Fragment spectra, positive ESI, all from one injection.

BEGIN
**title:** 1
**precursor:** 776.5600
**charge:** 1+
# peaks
91.054 = 3.3
93.070 = 3.4
95.085 = 2.6
105.070 = 2.6
125.000 = 3.2
131.086 = 2.9
133.101 = 2.7
146.982 = 4.6
184.074 = 100.0 "C5H15NO4P+"
185.077 = 18.8
186.078 = 5.4
294.316 = 7.5 "C20H40N+"
385.274 = 36.1 "C25H37O3+"
392.293 = 9.7
END
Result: Composition C45H79NO7P+; not identified further. Class: Glycerophospholipids. Estimated probability 0.99. Observed at 21.4 min.

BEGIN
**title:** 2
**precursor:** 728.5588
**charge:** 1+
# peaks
95.085 = 5.3 "C7H11+"
109.101 = 3.4
121.101 = 2.0
123.117 = 2.4
263.237 = 3.0
294.316 = 10.7 "C20H40N+"
337.274 = 100.0 "C21H37O3+"
339.290 = 4.0 "C21H39O3+"
392.293 = 17.2 "C20H43NO4P+"
END
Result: Composition C41H79NO7P+; not identified further. Estimated probability 1.00. Observed at 22.2 min.

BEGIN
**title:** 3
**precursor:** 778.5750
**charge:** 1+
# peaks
91.054 = 8.2 "C7H7+"
93.070 = 8.1 "C7H9+"
95.085 = 8.8 "C7H11+"
105.070 = 7.2 "C8H9+"
107.085 = 6.0 "C8H11+"
119.086 = 8.9 "C9H11+"
121.101 = 7.4 "C9H13+"
131.086 = 6.3 "C10H11+"
133.101 = 7.8 "C10H13+"
294.316 = 15.1 "C20H40N+"
361.274 = 20.4 "C23H37O3+"
387.290 = 100.0 "C25H39O3+"
392.293 = 20.5 "C20H43NO4P+"
418.308 = 9.7 "C22H45NO4P+"
END
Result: Composition C45H81NO7P+; not identified further. Class: Glycerophospholipids. Estimated probability 1.00. Observed at 21.8 min.

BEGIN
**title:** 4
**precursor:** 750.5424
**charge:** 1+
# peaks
91.054 = 18.0 "C7H7+"
93.070 = 16.7 "C7H9+"
95.085 = 20.4 "C7H11+"
105.070 = 16.6 "C8H9+"
107.086 = 14.6 "C8H11+"
119.086 = 26.5 "C9H11+"
121.101 = 15.7 "C9H13+"
129.055 = 17.8 "C6H9O3+"
133.101 = 19.9 "C10H13+"
203.180 = 25.0 "C15H23+"
292.300 = 35.1 "C20H38N+"
361.274 = 100.0 "C23H37O3+"
387.290 = 30.6 "C25H39O3+"
390.277 = 44.8 "C20H41NO4P+"
END
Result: Composition C43H77NO7P+; not identified further. Estimated probability 1.00. Observed at 20.3 min.

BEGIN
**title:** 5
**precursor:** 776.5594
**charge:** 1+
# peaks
91.054 = 6.8 "C7H7+"
93.070 = 7.1 "C7H9+"
95.085 = 5.0 "C7H11+"
105.070 = 5.8 "C8H9+"
107.085 = 4.2 "C8H11+"
119.086 = 6.1 "C9H11+"
131.086 = 5.8 "C10H11+"
133.101 = 4.5 "C10H13+"
146.982 = 6.3
184.074 = 100.0 "C5H15NO4P+"
185.077 = 18.0
294.316 = 15.6 "C20H40N+"
385.274 = 98.6 "C25H37O3+"
392.293 = 24.4
END
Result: Composition C45H79NO7P+; not identified further. Estimated probability 0.99. Observed at 21.5 min.

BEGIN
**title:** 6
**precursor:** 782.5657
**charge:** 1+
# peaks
95.085 = 2.5
146.982 = 100.0 "C2H5NaO4P+"
184.074 = 35.7
239.237 = 2.3
265.253 = 2.9
441.239 = 2.7
467.254 = 6.1 "C23H41NaO6P+"
577.520 = 50.2 "C37H69O4+"
599.502 = 60.6
723.494 = 14.3 "C39H73NaO8P+ (loss of C3H9N)"
782.568 = 4.4 "C42H82NNaO8P+ (precursor)"
END
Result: [M+Na]+ of PC 34:1, C42H82NO8P. Estimated probability 0.97. Observed at 20.4 min.

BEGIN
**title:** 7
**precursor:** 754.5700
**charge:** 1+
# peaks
105.070 = 14.9 "C8H9+"
119.086 = 26.7 "C9H11+"
129.055 = 16.5 "C6H9O3+"
133.102 = 18.0 "C10H13+"
184.074 = 68.7 "C5H15NO4P+"
203.180 = 21.0 "C15H23+"
294.316 = 24.5 "C20H40N+"
295.319 = 30.5
361.274 = 55.3 "C23H37O3+"
362.278 = 100.0
363.281 = 52.2
392.293 = 23.7
393.296 = 42.7
394.300 = 23.8
END
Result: Formula only (level 4): ion C43H81NO7P+; adduct uncertain. Observed at 21.8 min.

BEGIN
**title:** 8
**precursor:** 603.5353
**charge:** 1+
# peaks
93.070 = 10.8 "C7H9+"
95.085 = 62.7 "C7H11+"
97.101 = 16.6 "C7H13+"
107.086 = 9.5 "C8H11+"
109.101 = 42.7 "C8H13+"
111.117 = 9.8 "C8H15+"
121.101 = 13.8 "C9H13+"
123.117 = 29.3 "C9H15+"
133.101 = 12.2 "C10H13+"
135.117 = 10.8 "C10H15+"
137.133 = 14.7 "C10H17+"
175.148 = 8.7 "C13H19+"
263.237 = 17.4 "C18H31O+"
603.535 = 100.0 "C39H71O4+ (precursor)"
END
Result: C39H71O4+; most likely C39H72O5 as [M+H-H2O]+. No structure assigned. Estimated probability 0.92. Observed at 21.3 min.

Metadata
Mass spectrometer: LTQ Velos ETD
Run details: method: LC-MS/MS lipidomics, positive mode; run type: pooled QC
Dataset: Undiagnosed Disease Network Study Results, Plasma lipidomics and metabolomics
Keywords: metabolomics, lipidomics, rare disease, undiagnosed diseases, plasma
